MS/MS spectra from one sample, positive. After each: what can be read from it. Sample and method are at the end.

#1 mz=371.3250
peaks = [(83.084, 53), (85.099, 34), (95.085, 28), (97.071, 31), (105.070, 22), (107.050, 36), (109.104, 35), (119.839, 22), (121.102, 29), (123.081, 40, "C8H11O+"), (124.089, 23), (137.136, 31), (185.145, 23), (186.001, 22), (194.009, 25), (199.996, 31), (210.957, 30), (211.204, 115, "C14H27O+"), (212.214, 29), (217.043, 30), (223.022, 25), (237.094, 31), (241.201, 25), (246.771, 22), (253.983, 29), (260.170, 51), (268.161, 46), (268.263, 1000, "C17H34NO+"), (269.264, 290), (272.193, 34), (285.170, 29), (287.087, 26), (289.047, 25), (295.104, 23), (335.173, 22), (369.309, 28)]
-> Composition C21H43N2O3+; not identified further. RT 6.1 min.

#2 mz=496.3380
peaks = [(79.960, 72), (89.057, 91), (104.107, 67, "C5H14NO+"), (107.969, 66), (125.003, 84), (140.087, 83), (184.074, 1000), (185.072, 116), (211.052, 84, "C10H12O3P+"), (233.150, 69), (241.124, 127, "C16H17O2+"), (251.171, 84), (265.175, 72), (274.994, 69), (279.157, 73), (279.240, 75), (284.157, 97), (292.980, 80), (295.223, 72), (297.108, 64, "C11H22O7P+"), (303.155, 92, "C11H28O7P+"), (306.950, 86), (309.182, 72, "C14H30O5P+"), (313.014, 103), (326.338, 86), (337.119, 81), (341.138, 66), (395.144, 106), (401.340, 77), (417.865, 86), (444.116, 70), (458.958, 89), (461.192, 78), (463.162, 66), (475.230, 81), (493.176, 67)]
-> Fragments are those of a lysophosphatidylcholine. Mass fits LPC 16:0, C24H50NO7P, as [M+H]+. RT 6.7 min.

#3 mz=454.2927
peaks = [(83.086, 48, "C6H11+"), (95.087, 35), (98.984, 104, "H4O4P+"), (109.106, 34), (125.080, 34), (139.114, 83), (142.030, 36), (154.934, 41), (155.010, 73, "C3H8O5P+"), (158.993, 39), (167.866, 42), (173.026, 39), (189.093, 41), (198.053, 34), (201.128, 36), (205.120, 38), (212.953, 45), (216.059, 66), (219.100, 36), (231.935, 45), (239.237, 35), (240.241, 40), (272.249, 41), (282.278, 227, "C18H36NO+"), (283.282, 71), (313.273, 1000, "C19H37O3+"), (314.276, 276), (314.333, 39), (322.082, 38), (325.225, 40), (333.221, 41), (337.199, 38), (362.272, 36), (413.149, 38), (451.257, 35), (452.157, 47)]
-> LPE 16:0, C21H44NO7P, [M+H]+; lysophosphatidylethanolamine by its class-specific fragments. RT 6.8 min.

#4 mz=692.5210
peaks = [(83.083, 112), (109.102, 128, "C8H13+"), (142.938, 102), (165.165, 100), (171.070, 100), (171.171, 116), (175.107, 114), (189.076, 108, "C8H13O5+"), (213.078, 100, "C13H11NO2+•"), (239.085, 144), (239.235, 173, "C16H31O+"), (260.871, 108), (275.133, 118), (282.294, 102), (291.197, 120, "C18H27O3+"), (301.141, 156), (301.182, 104), (307.082, 102), (313.284, 108), (337.195, 179), (355.220, 104), (359.278, 134, "C20H39O5+"), (368.171, 138), (375.238, 100), (377.258, 104), (411.071, 150), (411.236, 122), (413.266, 331, "C19H42O7P+"), (419.175, 118), (421.285, 110), (437.189, 120), (471.299, 108), (527.665, 114), (551.506, 1000, "C35H67O4+"), (552.503, 413), (553.511, 130)]
-> [M+H]+ of PE 32:0, C37H74NO8P (rule-based lipid annotation). Only the total of carbons and double bonds is known. RT 7.4 min.

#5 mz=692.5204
peaks = [(81.070, 96, "C6H9+"), (85.099, 75), (95.087, 91), (109.100, 126), (113.135, 78), (137.133, 121, "C10H17+"), (184.075, 80, "C12H10NO+"), (185.159, 69), (221.109, 73), (233.123, 82), (237.998, 73), (239.240, 137), (282.273, 75), (287.161, 65, "C11H28O6P+"), (297.194, 69), (301.147, 63), (307.165, 66, "C14H28O5P+"), (308.114, 67), (340.272, 94), (346.256, 77, "C18H36NO5+"), (363.245, 111), (365.100, 68), (377.310, 63), (393.260, 93), (393.297, 71), (412.931, 65), (413.268, 70, "C19H42O7P+"), (435.178, 74), (454.299, 63), (456.164, 71), (541.392, 63), (549.478, 130), (551.502, 1000, "C35H67O4+"), (552.505, 503), (553.505, 138), (629.901, 92)]
-> Composition C37H75NO8P+; not identified further. Class: Glycerophospholipids. RT 7.9 min.

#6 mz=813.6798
peaks = [(125.004, 48), (152.148, 54), (168.068, 101, "C11H8N2+•"), (169.068, 52), (179.035, 47), (184.074, 1000, "C5H15NO4P+"), (185.076, 150), (204.087, 61), (215.056, 47), (227.203, 46), (262.255, 47), (264.270, 47, "C18H34N+"), (274.074, 49), (274.094, 76), (282.154, 61), (340.283, 43, "C20H38NO3+"), (366.143, 65), (367.131, 50), (383.239, 47), (392.324, 49), (404.084, 47), (441.296, 54), (445.281, 50), (454.036, 52), (465.355, 52), (489.360, 52), (513.001, 48), (592.586, 76), (631.539, 49, "C37H76O5P+"), (639.230, 54), (655.469, 43), (729.419, 43), (743.465, 51), (810.034, 52), (810.580, 43), (813.684, 62, "C47H94N2O6P+ precursor")]
-> Level 3: SM 42:2;O2 | C47H93N2O6P | [M+H]+. RT 8.0 min.

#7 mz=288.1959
peaks = [(45.017, 39), (118.066, 47), (120.967, 31), (128.052, 30), (129.058, 31), (130.067, 35), (133.052, 40), (136.095, 36), (143.072, 30), (146.060, 203, "C9H8NO+"), (147.067, 336, "C9H9NO+•"), (148.073, 45), (149.096, 32), (171.070, 65), (173.101, 35), (174.054, 53, "C10H8NO2+"), (174.075, 40), (174.860, 31), (175.064, 946, "C10H9NO2+•"), (176.069, 234), (184.070, 49), (186.055, 364), (186.080, 42), (188.070, 395, "C11H10NO2+"), (189.074, 108), (190.077, 74), (191.149, 32), (196.072, 30), (200.071, 75), (202.088, 81, "C12H12NO2+ loss of C6H14"), (203.095, 33), (230.164, 31), (252.199, 32), (271.187, 32), (286.180, 196), (288.195, 1000, "C18H26NO2+ precursor")]
-> Composition C18H26NO2+; not identified further. Class: Quinolines and derivatives. RT 8.5 min.

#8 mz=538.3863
peaks = [(82.943, 125), (83.085, 136, "C6H11+"), (95.083, 125), (105.903, 128), (140.068, 130), (142.027, 109, "C2H9NO4P+"), (144.072, 109), (155.012, 111), (155.177, 113), (159.063, 107), (167.081, 149), (182.083, 115), (199.960, 128), (201.128, 130, "C14H17O+"), (216.066, 203), (229.137, 123), (242.942, 109), (248.140, 123, "C11H23NO3P+"), (264.263, 128), (277.217, 138, "C18H29O2+"), (281.286, 111), (286.299, 134), (324.330, 109), (326.223, 130), (366.371, 431, "C24H48NO+"), (367.374, 176), (370.314, 111), (375.196, 157), (397.368, 1000, "C25H49O3+"), (398.371, 561), (398.438, 115), (399.304, 125), (478.333, 125), (496.138, 123), (499.380, 119), (536.609, 119)]
-> Fragments are those of a lysophosphatidylethanolamine. Mass fits LPE 22:0, C27H56NO7P, as [M+H]+. RT 9.0 min.

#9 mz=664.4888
peaks = [(111.114, 152), (123.118, 148, "C9H15+"), (133.083, 121), (204.153, 157), (209.119, 133), (211.121, 124, "C11H17NO3+•"), (211.198, 145), (235.200, 145), (239.249, 274), (264.268, 150, "C18H34N+"), (270.147, 133), (288.189, 164), (302.128, 155), (309.176, 121), (319.181, 164), (323.121, 145), (326.094, 176), (333.973, 126), (335.249, 209), (339.195, 121), (339.246, 141), (342.774, 190), (348.309, 148, "C19H42NO4+"), (354.805, 138), (360.349, 143, "C21H46NO3+"), (374.299, 155), (379.282, 133), (419.309, 150), (447.246, 169), (507.367, 145), (522.513, 126), (523.471, 1000, "C33H63O4+"), (524.469, 176, "C32H62NO4+"), (525.462, 129), (661.445, 155), (662.485, 138)]
-> Level 3: PE 30:0 | C35H70NO8P | [M+H]+. RT 9.2 min.

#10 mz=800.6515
peaks = [(86.100, 66), (133.079, 58), (145.874, 58), (162.955, 55), (180.050, 73), (184.074, 1000), (185.075, 167), (241.090, 56), (248.200, 52, "C16H26NO+"), (252.266, 66), (261.109, 69, "C8H22O7P+"), (262.199, 59, "C13H28NO4+"), (280.137, 61), (296.057, 56), (333.207, 57, "C20H29O4+"), (351.294, 54), (379.284, 66, "C23H39O4+"), (381.218, 55), (390.291, 64), (403.310, 63), (405.326, 58), (406.317, 67), (411.228, 56), (418.337, 99), (424.335, 73), (431.382, 58), (435.305, 55), (435.342, 52), (448.744, 56), (489.396, 54), (557.386, 58), (575.492, 56), (577.241, 54), (591.551, 56), (796.493, 60), (800.651, 146, "C46H91NO7P+ precursor")]
-> ether phosphatidylcholine; PC O-38:2; C46H90NO7P; [M+H]+. RT 9.8 min.

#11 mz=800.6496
peaks = [(52.061, 65), (86.094, 71), (135.123, 75), (164.951, 145), (184.074, 1000), (185.076, 230), (186.115, 80), (218.124, 66), (227.095, 66), (259.855, 98), (283.996, 109), (304.197, 73), (321.030, 71), (335.176, 67, "C19H28O3P+"), (341.108, 71), (365.168, 85), (401.193, 88), (413.270, 66, "C26H37O4+"), (421.232, 108, "C20H38O7P+"), (427.378, 90, "C26H51O4+"), (428.398, 94), (435.437, 62), (443.186, 71), (447.330, 67), (471.200, 88), (475.373, 66), (494.342, 62), (538.435, 66, "C32H61NO3P+"), (633.318, 64), (643.518, 83), (661.610, 75, "C43H81O4+"), (725.151, 62), (739.557, 73), (797.456, 67), (798.445, 120), (800.647, 172, "C46H91NO7P+ precursor")]
-> [M+H]+ of PC O-38:2, C46H90NO7P (rule-based lipid annotation). RT 10.2 min.

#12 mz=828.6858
peaks = [(86.096, 94, "C5H12N+"), (91.041, 111, "C6H5N+•"), (95.097, 117), (143.979, 93), (146.136, 99), (177.112, 89), (184.072, 1000, "C5H15NO4P+"), (184.116, 114), (185.074, 150), (199.103, 94), (201.024, 84), (227.209, 105), (252.275, 99), (264.266, 426), (265.273, 140), (282.087, 94, "C13H17NO4P+"), (282.275, 152), (305.979, 167), (349.225, 94), (366.371, 121, "C24H48NO+"), (389.324, 87), (577.528, 86, "C34H74O4P+"), (591.519, 149), (618.606, 174), (620.609, 143), (630.627, 463), (631.618, 115), (632.628, 131), (633.638, 96), (648.630, 97, "C42H82NO3+"), (648.693, 87), (649.624, 108, "C46H81O+"), (683.674, 91, "C47H87O2+"), (810.684, 108), (825.931, 143), (825.975, 86)]
-> ether phosphatidylcholine; PC O-40:2; C48H94NO7P; [M+H]+. Sum composition; the individual chains are not resolved. RT 10.2 min.

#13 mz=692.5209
peaks = [(81.073, 145), (85.099, 63), (95.085, 131, "C7H11+"), (123.119, 63), (149.131, 57), (150.137, 71), (151.152, 53), (152.085, 66), (155.008, 63), (184.073, 61, "C5H15NO4P+"), (187.862, 67), (205.125, 56), (221.225, 67, "C16H29+"), (229.116, 55), (239.238, 73, "C16H31O+"), (239.291, 89), (260.167, 74), (261.054, 64), (264.273, 66), (282.280, 263, "C18H36NO+"), (293.133, 60), (311.253, 77), (313.141, 85), (313.273, 79, "C19H37O3+"), (337.937, 69), (353.226, 54), (393.293, 54), (471.887, 56), (478.334, 57), (521.650, 87), (549.488, 473, "C35H65O4+"), (549.551, 59), (550.489, 248), (551.504, 1000, "C35H67O4+"), (552.504, 477), (553.507, 61)]
-> Composition C37H75NO8P+; not identified further. Class: Glycerophospholipids. RT 10.4 min.

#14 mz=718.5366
peaks = [(72.028, 61), (96.089, 56), (99.080, 56, "C6H11O+"), (109.087, 54), (113.131, 59, "C8H17+"), (123.116, 89, "C9H15+"), (135.118, 65), (151.145, 72), (155.179, 56, "C11H23+"), (164.009, 56, "C4H7NO4P+"), (166.096, 58), (184.072, 204, "C5H15NO4P+"), (227.209, 51), (239.235, 55, "C16H31O+"), (264.286, 84), (265.257, 138), (291.233, 67, "C19H31O2+"), (306.271, 52), (308.292, 108), (311.262, 57), (313.276, 79), (327.225, 63), (339.280, 56), (345.207, 54, "C21H29O4+"), (421.237, 61, "C20H38O7P+"), (422.416, 56), (436.274, 56), (437.921, 55), (477.208, 52), (575.509, 296), (576.505, 113), (577.516, 1000, "C37H69O4+"), (578.521, 440), (579.516, 121), (623.690, 54), (673.555, 73)]
-> Composition C39H77NO8P+; not identified further. Class: Glycerophospholipids. RT 11.1 min.

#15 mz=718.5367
peaks = [(95.085, 136, "C7H11+"), (109.102, 122, "C8H13+"), (120.964, 132), (125.092, 106), (142.027, 112, "C2H9NO4P+"), (142.098, 118), (161.088, 116), (194.999, 278), (227.071, 130, "C14H11O3+"), (239.237, 322, "C16H31O+"), (255.232, 134, "C16H31O2+"), (256.957, 110), (273.145, 106, "C10H26O6P+"), (282.278, 162, "C18H36NO+"), (308.288, 106), (321.273, 108), (335.187, 120), (349.222, 108), (368.290, 118, "C18H43NO4P+"), (383.220, 116), (403.310, 112), (405.292, 132), (419.097, 108), (517.694, 116), (541.503, 126), (562.876, 152), (575.513, 288, "C34H72O4P+"), (577.517, 1000, "C37H69O4+"), (578.140, 116), (578.518, 378), (579.530, 478), (580.527, 164, "C36H70NO4+"), (583.193, 116), (660.580, 308), (663.601, 112), (670.506, 108)]
-> [M+H]+ of PE 34:1, C39H76NO8P (rule-based lipid annotation). Only the total of carbons and double bonds is known. RT 12.1 min.

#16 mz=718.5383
peaks = [(81.073, 32), (83.085, 38), (95.083, 58), (97.102, 43, "C7H13+"), (101.073, 34), (109.105, 101), (111.118, 42), (123.117, 63, "C9H15+"), (135.116, 81, "C10H15+"), (137.131, 79, "C10H17+"), (141.129, 34), (151.147, 69, "C11H19+"), (163.151, 60), (169.120, 33), (184.072, 51, "C5H15NO4P+"), (195.006, 43), (211.199, 47), (239.236, 94, "C16H31O+"), (240.238, 54), (249.257, 35), (265.252, 45, "C18H33O+"), (266.254, 46), (282.278, 80, "C18H36NO+"), (303.266, 43, "C21H35O+"), (313.282, 59), (339.289, 98, "C21H39O3+"), (354.337, 39), (574.199, 37), (575.500, 51, "C37H67O4+"), (576.513, 43, "C33H71NO4P+"), (577.520, 1000, "C37H69O4+"), (577.608, 56), (578.522, 610, "C33H73NO4P+"), (579.529, 217), (580.532, 128, "C36H70NO4+"), (581.537, 69)]
-> Composition C39H77NO8P+; not identified further. Class: Glycerophospholipids. RT 13.1 min.

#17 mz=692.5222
peaks = [(85.075, 127), (97.930, 134), (101.071, 127), (109.101, 241, "C8H13+"), (123.112, 114), (137.138, 125), (157.104, 114), (158.966, 121), (163.021, 197), (163.115, 136), (206.140, 136), (213.006, 107), (216.060, 116), (239.196, 118), (239.235, 107, "C16H31O+"), (255.160, 121, "C14H23O4+"), (279.267, 154, "C19H35O+"), (300.848, 129), (311.266, 112), (313.275, 215, "C19H37O3+"), (336.039, 154), (340.261, 136), (367.261, 118), (423.026, 138), (435.259, 116), (436.280, 123, "C21H43NO6P+"), (495.806, 129), (548.459, 107), (549.485, 118, "C35H65O4+"), (550.484, 107, "C34H64NO4+"), (551.504, 1000, "C35H67O4+"), (552.506, 485), (553.152, 112), (558.490, 127, "C36H64NO3+"), (560.505, 184, "C36H66NO3+"), (689.527, 110)]
-> PE 32:0, C37H74NO8P, [M+H]+; phosphatidylethanolamine by its class-specific fragments. RT 13.1 min.

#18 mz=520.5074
peaks = [(80.944, 107), (130.164, 93), (149.016, 93), (167.105, 92), (199.070, 100), (217.095, 126), (217.116, 95), (221.177, 102, "C14H23NO+•"), (236.165, 112), (240.279, 111), (252.267, 171, "C17H34N+"), (253.271, 100), (254.245, 98), (260.156, 92), (261.071, 95), (264.267, 1000, "C18H34N+"), (265.175, 114), (265.275, 199), (283.275, 92), (301.141, 92), (311.290, 98), (311.995, 98), (315.195, 90), (316.170, 97), (338.196, 98), (347.730, 93), (382.329, 93), (407.203, 97), (439.839, 93), (450.198, 92), (461.435, 97, "C31H57O2+ loss of C3H9N"), (474.407, 100), (477.465, 105, "C32H61O2+ loss of C2H5N"), (518.382, 176), (518.436, 92), (518.478, 92)]
-> Head-group and chain ions give ceramide: Cer 18:1;O2/16:0, C34H67NO3, [M+H-H2O]+. Double-bond positions are not determined. RT 13.1 min.

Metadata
Sample origin: Pseudomonas aeruginosa
Acquired on: maXis
Strain: PACF09
Treatment: no bicarbonate (control)
Title: Bicarbonate and Pseudomonas 3D
Keywords: 3D Microbial culture
MassIVE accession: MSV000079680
